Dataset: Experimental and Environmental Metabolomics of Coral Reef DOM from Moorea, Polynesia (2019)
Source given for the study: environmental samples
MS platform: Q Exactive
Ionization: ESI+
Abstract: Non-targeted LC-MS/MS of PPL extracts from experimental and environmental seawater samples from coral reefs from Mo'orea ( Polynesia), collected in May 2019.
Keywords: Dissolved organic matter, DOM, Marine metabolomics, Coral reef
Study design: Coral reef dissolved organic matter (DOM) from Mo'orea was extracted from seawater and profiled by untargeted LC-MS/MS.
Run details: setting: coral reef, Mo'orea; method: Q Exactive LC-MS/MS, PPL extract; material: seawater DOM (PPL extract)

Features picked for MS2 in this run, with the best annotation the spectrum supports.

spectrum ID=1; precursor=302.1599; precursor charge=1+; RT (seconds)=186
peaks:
241.1073(100) <C12H17O5+ loss of C2H7NO>
267.1230(99) <C14H19O5+ loss of H2O + NH3>
249.1124(94) <C14H17O4+ loss of 2 H2O + NH3>
181.0860(82) <C10H13O3+ loss of C4H11NO3>
231.1019(52) <C14H15O3+ loss of H9NO3>
109.0649(35) <C7H9O+ loss of C7H15NO5>
285.1338(34) <C14H21O6+ loss of NH3>
203.1069(33) <C13H15O2+ loss of CH9NO4>
99.0441(32) <C5H7O2+>
267.0871(31)
$$$$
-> C14H24NO6+; most likely C14H20O6 as [M+NH4]+. No structure assigned.

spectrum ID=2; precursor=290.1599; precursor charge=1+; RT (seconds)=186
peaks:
237.1123(100) <C13H17O4+ loss of 2 H2O + NH3>
255.1228(63) <C13H19O5+ loss of H2O + NH3>
195.1016(48) <C11H15O3+ loss of C2H9NO3>
219.1018(24) <C13H15O3+ loss of H9NO3>
191.1067(22) <C12H15O2+ loss of CH9NO4>
209.1173(17) <C12H17O3+ loss of CH7NO3>
177.0911(16) <C11H13O2+ loss of C2H11NO4>
125.0597(16)
273.1334(16) <C13H21O6+ loss of NH3>
167.1067(14) <C10H15O2+ loss of C3H9NO4>
$$$$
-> C13H24NO6+; most likely C13H20O6 as [M+NH4]+. No structure assigned.

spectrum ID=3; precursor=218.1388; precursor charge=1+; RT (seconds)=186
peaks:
183.1015(100) <C10H15O3+ loss of H2O + NH3>
99.0440(31) <C5H7O2+ loss of C5H13NO2>
165.0910(27)
155.1066(14) <C9H15O2+ loss of CH5NO2>
127.0753(7) <C7H11O2+ loss of C3H9NO2>
123.0803(7)
137.0960(7) <C9H13O+ loss of CH7NO3>
141.0909(5) <C8H13O2+ loss of C2H7NO2>
125.0596(4)
147.0804(3)
$$$$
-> C10H20NO4+; most likely C10H16O4 as [M+NH4]+. No structure assigned.
Possible structures for C10H16O4 [M+NH4]+ (probability): 6,9-dioxo-decanoic acid, CC(=O)CCC(=O)CCCCC(=O)O: 0.22; something else: 0.78

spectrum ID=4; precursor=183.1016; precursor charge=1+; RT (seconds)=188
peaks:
99.0441(100) <C5H7O2+ loss of C5H8O>
125.0597(52)
183.1016(49) <C10H15O3+ (precursor)>
165.0911(48)
123.0804(36)
137.0961(36) <C9H13O+ loss of CH2O2>
155.1067(28) <C9H15O2+ loss of CO>
95.0856(22) <C7H11+ loss of C3H4O3>
127.0753(20) <C7H11O2+ loss of C3H4O>
97.0648(18) <C6H9O+ loss of C4H6O2>
$$$$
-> Composition C10H15O3+; not identified further.

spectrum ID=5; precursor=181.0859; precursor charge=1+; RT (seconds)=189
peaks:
181.0860(100) <C10H13O3+ (precursor)>
123.0442(32) <C7H7O2+ loss of C3H6O>
163.0755(29) <C10H11O2+ loss of H2O>
93.0700(28) <C7H9+ loss of C3H4O3>
135.0806(28)
141.0547(22) <C7H9O3+ loss of C3H4>
121.0649(21) <C8H9O+ loss of C2H4O2>
139.0756(14)
99.0442(13) <C5H7O2+ loss of C5H6O>
95.0492(13) <C6H7O+ loss of C4H6O2>
$$$$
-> Composition C10H13O3+; not identified further.

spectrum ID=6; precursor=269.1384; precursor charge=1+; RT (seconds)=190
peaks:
125.0598(100)
251.1284(69) <C14H19O4+ loss of H2O>
99.0441(51) <C5H7O2+ loss of C9H14O3>
233.1172(51) <C14H17O3+ loss of 2 H2O>
191.1067(38) <C12H15O2+ loss of C2H6O3>
109.0649(35) <C7H9O+ loss of C7H12O4>
95.0492(30) <C6H7O+ loss of C8H14O4>
209.1167(30) <C12H17O3+ loss of C2H4O2>
101.0598(27) <C5H9O2+ loss of C9H12O3>
145.1013(26) <C11H13+ loss of C3H8O5>
$$$$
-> Composition C14H21O5+; not identified further.

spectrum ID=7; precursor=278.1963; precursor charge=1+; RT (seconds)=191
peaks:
174.1489(100) <C9H20NO2+ loss of C4H8O3>
278.1969(42) <C13H28NO5+ (precursor)>
156.1384(33) <C9H18NO+ loss of C4H10O4>
98.0965(16) <C6H12N+ loss of C7H16O5>
236.1494(16) <C10H22NO5+ loss of C3H6>
103.0390(12) <C4H7O3+ loss of C9H21NO2>
116.1070(6) <C6H14NO+ loss of C7H14O4>
114.0914(5) <C6H12NO+ loss of C7H16O4>
218.1388(4) <C10H20NO4+ loss of C3H8O>
192.1596(3)
$$$$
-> Composition C13H28NO5+; not identified further. Likely class: Carboxylic acids and derivatives.

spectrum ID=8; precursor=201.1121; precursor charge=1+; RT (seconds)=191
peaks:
99.0440(100) <C5H7O2+ loss of C5H10O2>
183.1015(56) <C10H15O3+ loss of H2O>
165.0910(28)
155.1066(27) <C9H15O2+ loss of CH2O2>
127.0753(20) <C7H11O2+ loss of C3H6O2>
137.0961(17) <C9H13O+ loss of CH2O2 + H2O>
123.0804(16)
141.0909(14) <C8H13O2+ loss of C2H4O2>
95.0855(11) <C7H11+ loss of C3H6O4>
125.0597(11)
$$$$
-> Composition C10H17O4+; not identified further.

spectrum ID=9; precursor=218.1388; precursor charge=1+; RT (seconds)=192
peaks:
183.1016(100) <C10H15O3+ loss of H2O + NH3>
99.0441(32) <C5H7O2+ loss of C5H13NO2>
165.0910(27)
155.1067(15) <C9H15O2+ loss of CH5NO2>
127.0754(7) <C7H11O2+ loss of C3H9NO2>
123.0804(7)
137.0961(7) <C9H13O+ loss of CH7NO3>
141.0910(5) <C8H13O2+ loss of C2H7NO2>
125.0597(4)
95.0855(3)
$$$$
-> C10H20NO4+; most likely C10H16O4 as [M+NH4]+. No structure assigned.
Possible structures for C10H16O4 [M+NH4]+ (probability): 6,9-dioxo-decanoic acid, CC(=O)CCC(=O)CCCCC(=O)O: 0.22; something else: 0.78

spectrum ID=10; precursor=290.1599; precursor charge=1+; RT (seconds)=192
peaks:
237.1123(100) <C13H17O4+ loss of 2 H2O + NH3>
195.1016(62) <C11H15O3+ loss of C2H9NO3>
255.1228(42) <C13H19O5+ loss of H2O + NH3>
191.1067(19) <C12H15O2+ loss of CH9NO4>
219.1018(18) <C13H15O3+ loss of H9NO3>
101.0598(18) <C5H9O2+ loss of C8H15NO4>
273.1335(17) <C13H21O6+ loss of NH3>
167.1068(16) <C10H15O2+ loss of C3H9NO4>
177.0911(14) <C11H13O2+ loss of C2H11NO4>
129.0546(11) <C6H9O3+ loss of C7H15NO3>
$$$$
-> Composition C13H24NO6+; not identified further.

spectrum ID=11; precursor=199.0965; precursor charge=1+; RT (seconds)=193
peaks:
93.0700(100) <C7H9+ loss of C3H6O4>
95.0492(79) <C6H7O+ loss of C4H8O3>
121.0648(75) <C8H9O+ loss of C2H6O3>
139.0754(55)
111.0805(54) <C7H11O+ loss of C3H4O3>
153.0911(47)
181.0860(44) <C10H13O3+ loss of H2O>
141.0546(39) <C7H9O3+ loss of C3H6O>
135.0805(37)
163.0754(36) <C10H11O2+ loss of 2 H2O>
$$$$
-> Composition C10H15O4+; not identified further.

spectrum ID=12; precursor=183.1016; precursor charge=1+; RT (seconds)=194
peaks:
99.0440(100) <C5H7O2+ loss of C5H8O>
125.0597(58)
183.1016(51) <C10H15O3+ (precursor)>
165.0910(50)
137.0961(39) <C9H13O+ loss of CH2O2>
123.0804(38)
97.0648(27) <C6H9O+ loss of C4H6O2>
155.1067(26) <C9H15O2+ loss of CO>
93.0699(22) <C7H9+ loss of C3H6O3>
95.0855(22) <C7H11+ loss of C3H4O3>
$$$$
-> Composition C10H15O3+; not identified further.

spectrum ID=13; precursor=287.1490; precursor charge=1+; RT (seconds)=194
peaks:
125.0598(100)
251.1280(44) <C14H19O4+ loss of 2 H2O>
209.1173(35) <C12H17O3+ loss of C2H6O3>
127.0754(23) <C7H11O2+ loss of C7H12O4>
101.0598(21) <C5H9O2+ loss of C9H14O4>
233.1174(14) <C14H17O3+ loss of 3 H2O>
269.1386(14) <C14H21O5+ loss of H2O>
205.1224(13) <C13H17O2+ loss of CH6O4>
139.0754(13)
111.0805(10) <C7H11O+ loss of C7H12O5>
$$$$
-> Composition C14H23O6+; not identified further.

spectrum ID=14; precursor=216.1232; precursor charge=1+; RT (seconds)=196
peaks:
181.0860(100) <C10H13O3+ loss of H2O + NH3>
163.0755(50) <C10H11O2+ loss of 2 H2O + NH3>
199.0966(47) <C10H15O4+ loss of NH3>
121.0649(40) <C8H9O+ loss of C2H9NO3>
99.0441(34) <C5H7O2+ loss of C5H11NO2>
93.0700(31) <C7H9+ loss of C3H9NO4>
139.0754(27)
153.0911(27)
135.0805(21)
111.0805(21) <C7H11O+ loss of C3H7NO3>
$$$$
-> C10H18NO4+; most likely C10H14O4 as [M+NH4]+. No structure assigned.

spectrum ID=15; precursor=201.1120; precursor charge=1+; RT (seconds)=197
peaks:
99.0440(100) <C5H7O2+ loss of C5H10O2>
183.1015(57) <C10H15O3+ loss of H2O>
165.0910(32)
155.1066(28) <C9H15O2+ loss of CH2O2>
137.0961(22) <C9H13O+ loss of CH2O2 + H2O>
127.0753(21) <C7H11O2+ loss of C3H6O2>
123.0804(18)
141.0909(14) <C8H13O2+ loss of C2H4O2>
125.0597(14)
95.0855(12) <C7H11+ loss of C3H6O4>
$$$$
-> Composition C10H17O4+; not identified further.

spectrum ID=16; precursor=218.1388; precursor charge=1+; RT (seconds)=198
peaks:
183.1016(100) <C10H15O3+ loss of H2O + NH3>
99.0440(31) <C5H7O2+ loss of C5H13NO2>
165.0910(27)
155.1066(15) <C9H15O2+ loss of CH5NO2>
123.0804(8)
137.0961(8) <C9H13O+ loss of CH7NO3>
127.0753(8) <C7H11O2+ loss of C3H9NO2>
141.0909(5) <C8H13O2+ loss of C2H7NO2>
125.0597(4)
95.0855(4)
$$$$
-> C10H20NO4+; most likely C10H16O4 as [M+NH4]+. No structure assigned.
Possible structures for C10H16O4 [M+NH4]+ (probability): 6,9-dioxo-decanoic acid, CC(=O)CCC(=O)CCCCC(=O)O: 0.22; something else: 0.78

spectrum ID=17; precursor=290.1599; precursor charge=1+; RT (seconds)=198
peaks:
237.1124(100) <C13H17O4+ loss of 2 H2O + NH3>
195.1017(58) <C11H15O3+ loss of C2H9NO3>
255.1230(53) <C13H19O5+ loss of H2O + NH3>
191.1067(23) <C12H15O2+ loss of CH9NO4>
219.1018(21) <C13H15O3+ loss of H9NO3>
167.1068(18) <C10H15O2+ loss of C3H9NO4>
177.0911(15) <C11H13O2+ loss of C2H11NO4>
273.1333(15) <C13H21O6+ loss of NH3>
209.1173(14) <C12H17O3+ loss of CH7NO3>
101.0598(14) <C5H9O2+ loss of C8H15NO4>
$$$$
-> Composition C13H24NO6+; not identified further.

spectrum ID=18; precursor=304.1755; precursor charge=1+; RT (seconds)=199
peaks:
125.0598(100)
251.1278(87) <C14H19O4+ loss of 2 H2O + NH3>
269.1384(55) <C14H21O5+ loss of H2O + NH3>
209.1173(36) <C12H17O3+ loss of C2H9NO3>
127.0754(27) <C7H11O2+ loss of C7H15NO4>
233.1174(26) <C14H17O3+ loss of H9NO3>
287.1489(21) <C14H23O6+ loss of NH3>
139.0754(18)
269.1025(17)
205.1225(17) <C13H17O2+ loss of CH9NO4>
$$$$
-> Composition C14H26NO6+; not identified further.

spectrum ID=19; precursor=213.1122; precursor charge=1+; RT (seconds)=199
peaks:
153.0911(100)
195.1016(25) <C11H15O3+ loss of H2O>
109.0649(13) <C7H9O+ loss of C4H8O3>
177.0911(10) <C11H13O2+ loss of 2 H2O>
149.0962(10)
107.0856(10) <C8H11+ loss of C3H6O4>
213.1119(10) <C11H17O4+ (precursor)>
167.1068(10) <C10H15O2+ loss of CH2O2>
135.0805(9)
93.0700(9) <C7H9+ loss of C4H8O4>
$$$$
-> Level 3: related to the [M+H]+ ion of Papyracillic acid A, C=C1C(C)C(C)(O)OC12OC(=O)C=C2OC, with +H2 -O (-13.9793 Da). Likely C11H16O4, observed as [M+H]+. The formula is firmer than the structure.

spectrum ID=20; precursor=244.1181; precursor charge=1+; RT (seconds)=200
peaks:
113.0598(100) <C6H9O2+ loss of C5H9NO3>
227.0918(68) <C11H15O5+ loss of NH3>
209.0811(59) <C11H13O4+ loss of H2O + NH3>
97.0285(35) <C5H5O2+ loss of C6H13NO3>
163.0755(31) <C10H11O2+ loss of CH7NO3>
191.0704(29) <C11H11O3+ loss of 2 H2O + NH3>
209.1167(24)
181.0861(20) <C10H13O3+ loss of CH5NO2>
135.0805(17)
99.0442(16) <C5H7O2+ loss of C6H11NO3>
$$$$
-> Composition C11H18NO5+; not identified further.

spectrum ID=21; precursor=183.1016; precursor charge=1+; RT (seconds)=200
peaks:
99.0441(100) <C5H7O2+ loss of C5H8O>
125.0597(60)
165.0911(56)
183.1017(53) <C10H15O3+ (precursor)>
137.0961(42) <C9H13O+ loss of CH2O2>
123.0804(39)
155.1067(27) <C9H15O2+ loss of CO>
97.0649(27) <C6H9O+ loss of C4H6O2>
95.0856(25) <C7H11+ loss of C3H4O3>
93.0700(23) <C7H9+ loss of C3H6O3>
$$$$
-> Composition C10H15O3+; not identified further.

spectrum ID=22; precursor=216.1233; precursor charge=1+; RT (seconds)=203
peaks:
141.0546(100) <C7H9O3+ loss of C3H9NO>
95.0492(27) <C6H7O+ loss of C4H11NO3>
181.0860(10) <C10H13O3+ loss of H2O + NH3>
199.0965(7) <C10H15O4+ loss of NH3>
139.0755(4)
$$$$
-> C10H18NO4+; most likely C10H14O4 as [M+NH4]+. No structure assigned.

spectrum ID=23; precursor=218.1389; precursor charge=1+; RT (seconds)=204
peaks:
183.1016(100) <C10H15O3+ loss of H2O + NH3>
99.0440(31) <C5H7O2+ loss of C5H13NO2>
165.0910(29)
155.1066(14) <C9H15O2+ loss of CH5NO2>
123.0804(11)
137.0961(8) <C9H13O+ loss of CH7NO3>
127.0753(7) <C7H11O2+ loss of C3H9NO2>
119.0856(7) <C9H11+ loss of CH9NO4>
141.0910(6) <C8H13O2+ loss of C2H7NO2>
95.0855(5) <C7H11+ loss of C3H9NO4>
$$$$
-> C10H20NO4+; most likely C10H16O4 as [M+NH4]+. No structure assigned.
Possible structures for C10H16O4 [M+NH4]+ (probability): 6,9-dioxo-decanoic acid, CC(=O)CCC(=O)CCCCC(=O)O: 0.22; something else: 0.78

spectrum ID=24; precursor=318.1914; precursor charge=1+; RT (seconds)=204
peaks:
95.0492(100) <C6H7O+>
153.0912(81)
265.1438(57) <C15H21O4+ loss of 2 H2O + NH3>
283.1543(52) <C15H23O5+ loss of H2O + NH3>
247.1331(41) <C15H19O3+ loss of H9NO3>
99.0441(35) <C5H7O2+>
265.1078(24)
283.1182(24)
167.1068(24) <C10H15O2+ loss of C5H13NO4>
109.0649(24) <C7H9O+>
$$$$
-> C15H28NO6+; most likely C15H24O6 as [M+NH4]+. No structure assigned.

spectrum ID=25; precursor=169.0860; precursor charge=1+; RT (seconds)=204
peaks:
109.0648(100) <C7H9O+ loss of C2H4O2>
111.0439(53) <C6H7O2+ loss of C3H6O>
123.0803(34)
151.0753(29) <C9H11O2+ loss of H2O>
81.0700(7) <C6H9+ loss of C3H4O3>
107.0856(6) <C8H11+ loss of CH2O3>
169.0859(4) <C9H13O3+ (precursor)>
83.0492(3) <C5H7O+ loss of C4H6O2>
109.1009(3)
79.0544(3) <C6H7+ loss of C3H6O3>
$$$$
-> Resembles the [M+H-H2O]+ spectrum of 3-hydroxy-4,6-nonadienoic acid (CCC=CC=CC(O)CC(=O)O, m/z 153.0910); the precursor differs by +O. Ion formula C9H13O3+. Treat the relationship as a lead only.

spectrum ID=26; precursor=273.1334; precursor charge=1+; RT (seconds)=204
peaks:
237.1124(100) <C13H17O4+ loss of 2 H2O>
195.1017(95) <C11H15O3+ loss of C2H6O3>
101.0598(49) <C5H9O2+ loss of C8H12O4>
167.1068(34) <C10H15O2+ loss of C3H6O4>
177.0910(28) <C11H13O2+ loss of C2H8O4>
191.1067(27) <C12H15O2+ loss of CH6O4>
149.0962(21)
129.0547(20) <C6H9O3+ loss of C7H12O3>
219.1018(20) <C13H15O3+ loss of 3 H2O>
255.1234(18) <C13H19O5+ loss of H2O>
$$$$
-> C13H21O6+; most likely C13H20O6 as [M+H]+. No structure assigned.

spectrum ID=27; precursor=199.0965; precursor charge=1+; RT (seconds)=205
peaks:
95.0491(100) <C6H7O+ loss of C4H8O3>
141.0546(78) <C7H9O3+ loss of C3H6O>
139.0754(18)
181.0859(15) <C10H13O3+ loss of H2O>
99.0441(10) <C5H7O2+ loss of C5H8O2>
135.0804(9)
111.0804(8) <C7H11O+ loss of C3H4O3>
97.0648(7) <C6H9O+ loss of C4H6O3>
153.0911(7)
93.0700(6) <C7H9+ loss of C3H6O4>
$$$$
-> C10H15O4+; most likely C10H14O4 as [M+H]+. No structure assigned.

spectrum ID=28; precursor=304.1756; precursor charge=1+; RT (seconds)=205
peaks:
125.0597(100)
251.1279(83) <C14H19O4+ loss of 2 H2O + NH3>
269.1383(49) <C14H21O5+ loss of H2O + NH3>
209.1173(45) <C12H17O3+ loss of C2H9NO3>
127.0754(29) <C7H11O2+ loss of C7H15NO4>
287.1486(27) <C14H23O6+ loss of NH3>
233.1173(22) <C14H17O3+ loss of H9NO3>
101.0597(19) <C5H9O2+>
205.1224(18) <C13H17O2+ loss of CH9NO4>
139.0754(16)
$$$$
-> C14H26NO6+; most likely C14H22O6 as [M+NH4]+. No structure assigned.

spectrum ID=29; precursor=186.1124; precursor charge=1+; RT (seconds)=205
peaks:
151.0753(100) <C9H11O2+ loss of H2O + NH3>
109.0648(71) <C7H9O+ loss of C2H7NO2>
169.0858(58) <C9H13O3+ loss of NH3>
111.0439(55) <C6H7O2+ loss of C3H9NO>
123.0803(29)
107.0855(6) <C8H11+ loss of CH5NO3>
81.0700(3)
141.0909(3)
$$$$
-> Composition C9H16NO3+; not identified further.

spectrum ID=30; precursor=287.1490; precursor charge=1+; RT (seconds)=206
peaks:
125.0598(100)
251.1281(45) <C14H19O4+ loss of 2 H2O>
209.1174(38) <C12H17O3+ loss of C2H6O3>
127.0754(25) <C7H11O2+ loss of C7H12O4>
101.0598(21) <C5H9O2+ loss of C9H14O4>
233.1174(17) <C14H17O3+ loss of 3 H2O>
205.1224(16) <C13H17O2+ loss of CH6O4>
139.0754(14)
99.0441(12) <C5H7O2+ loss of C9H16O4>
269.1382(12) <C14H21O5+ loss of H2O>
$$$$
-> Composition C14H23O6+; not identified further.

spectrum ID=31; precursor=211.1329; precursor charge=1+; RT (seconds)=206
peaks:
175.1118(100) <C12H15O+ loss of 2 H2O>
193.1223(44) <C12H17O2+ loss of H2O>
99.0441(44) <C5H7O2+ loss of C7H12O>
211.1327(30) <C12H19O3+ (precursor)>
95.0492(23) <C6H7O+ loss of C6H12O2>
147.0805(21) <C10H11O+ loss of C2H8O2>
109.0648(18) <C7H9O+ loss of C5H10O2>
147.1169(15) <C11H15+ loss of CH2O2 + H2O>
121.0648(15) <C8H9O+ loss of C4H10O2>
105.0699(14) <C8H9+ loss of C4H10O3>
$$$$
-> Composition C12H19O3+; not identified further.

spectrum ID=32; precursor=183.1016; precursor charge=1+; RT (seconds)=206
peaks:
99.0441(100) <C5H7O2+ loss of C5H8O>
165.0910(66)
125.0597(63)
183.1016(54) <C10H15O3+ (precursor)>
123.0804(49)
137.0961(42) <C9H13O+ loss of CH2O2>
95.0855(28) <C7H11+ loss of C3H4O3>
155.1067(28) <C9H15O2+ loss of CO>
97.0648(28) <C6H9O+ loss of C4H6O2>
93.0699(24) <C7H9+ loss of C3H6O3>
$$$$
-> Composition C10H15O3+; not identified further.

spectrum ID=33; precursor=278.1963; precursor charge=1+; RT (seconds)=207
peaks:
174.1489(100) <C9H20NO2+ loss of C4H8O3>
278.1964(38) <C13H28NO5+ (precursor)>
156.1384(29) <C9H18NO+ loss of C4H10O4>
98.0965(17) <C6H12N+ loss of C7H16O5>
236.1494(15) <C10H22NO5+ loss of C3H6>
103.0390(12) <C4H7O3+ loss of C9H21NO2>
116.1070(6) <C6H14NO+ loss of C7H14O4>
114.0914(4)
218.1389(4)
192.1595(3)
$$$$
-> C13H28NO5+; most likely C13H27NO5 as [M+H]+. No structure assigned.

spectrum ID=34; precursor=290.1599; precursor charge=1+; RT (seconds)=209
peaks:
237.1124(100) <C13H17O4+ loss of 2 H2O + NH3>
255.1229(59) <C13H19O5+ loss of H2O + NH3>
195.1017(55) <C11H15O3+ loss of C2H9NO3>
219.1019(24) <C13H15O3+ loss of H9NO3>
191.1068(22) <C12H15O2+ loss of CH9NO4>
101.0598(21) <C5H9O2+ loss of C8H15NO4>
177.0911(19) <C11H13O2+ loss of C2H11NO4>
209.1173(18) <C12H17O3+ loss of CH7NO3>
109.0649(18) <C7H9O+ loss of C6H15NO5>
167.1068(17) <C10H15O2+ loss of C3H9NO4>
$$$$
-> Composition C13H24NO6+; not identified further.

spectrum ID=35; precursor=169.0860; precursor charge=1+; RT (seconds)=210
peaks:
109.0648(100) <C7H9O+ loss of C2H4O2>
111.0440(46) <C6H7O2+ loss of C3H6O>
123.0804(37)
151.0754(35) <C9H11O2+ loss of H2O>
141.0910(29) <C8H13O2+ loss of CO>
81.0700(10) <C6H9+ loss of C3H4O3>
111.0803(9) <C7H11O+ loss of C2H2O2>
133.0648(8)
95.0855(8) <C7H11+ loss of C2H2O3>
99.0440(7)
$$$$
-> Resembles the [M+H]+ spectrum of P-Anisic acid (COc1ccc(C(=O)O)cc1, m/z 153.0546); the precursor differs by +CH4. Ion C9H13O3+, neutral C9H12O3. The formula is firmer than the structure.

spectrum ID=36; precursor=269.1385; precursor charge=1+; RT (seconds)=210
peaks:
125.0598(100)
251.1278(44) <C14H19O4+ loss of H2O>
209.1173(30) <C12H17O3+ loss of C2H4O2>
101.0598(27) <C5H9O2+ loss of C9H12O3>
127.0754(24) <C7H11O2+ loss of C7H10O3>
233.1174(22) <C14H17O3+ loss of 2 H2O>
99.0441(22) <C5H7O2+ loss of C9H14O3>
269.1379(18) <C14H21O5+ (precursor)>
191.1068(16) <C12H15O2+ loss of C2H6O3>
205.1225(16) <C13H17O2+ loss of CH2O2 + H2O>
$$$$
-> Composition C14H21O5+; not identified further.

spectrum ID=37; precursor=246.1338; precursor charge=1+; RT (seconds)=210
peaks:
211.0966(100) <C11H15O4+ loss of H2O + NH3>
193.0860(71) <C11H13O3+ loss of 2 H2O + NH3>
123.0804(26)
119.0856(26) <C9H11+ loss of C2H9NO5>
165.0911(22)
229.1072(19) <C11H17O5+ loss of NH3>
99.0441(16) <C5H7O2+ loss of C6H13NO3>
125.0597(14)
147.0804(14) <C10H11O+ loss of CH9NO4>
183.1016(13) <C10H15O3+ loss of CH5NO2>
$$$$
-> C11H20NO5+; most likely C11H16O5 as [M+NH4]+. No structure assigned.

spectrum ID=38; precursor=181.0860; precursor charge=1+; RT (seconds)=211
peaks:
181.0860(100) <C10H13O3+ (precursor)>
149.0599(22) <C9H9O2+ loss of CH4O>
93.0700(18) <C7H9+ loss of C3H4O3>
123.0804(14)
135.0805(14)
121.0649(13) <C8H9O+ loss of C2H4O2>
123.0441(13) <C7H7O2+ loss of C3H6O>
163.0754(11) <C10H11O2+ loss of H2O>
111.0805(9) <C7H11O+ loss of C3H2O2>
95.0492(8) <C6H7O+ loss of C4H6O2>
$$$$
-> Composition C10H13O3+; not identified further.
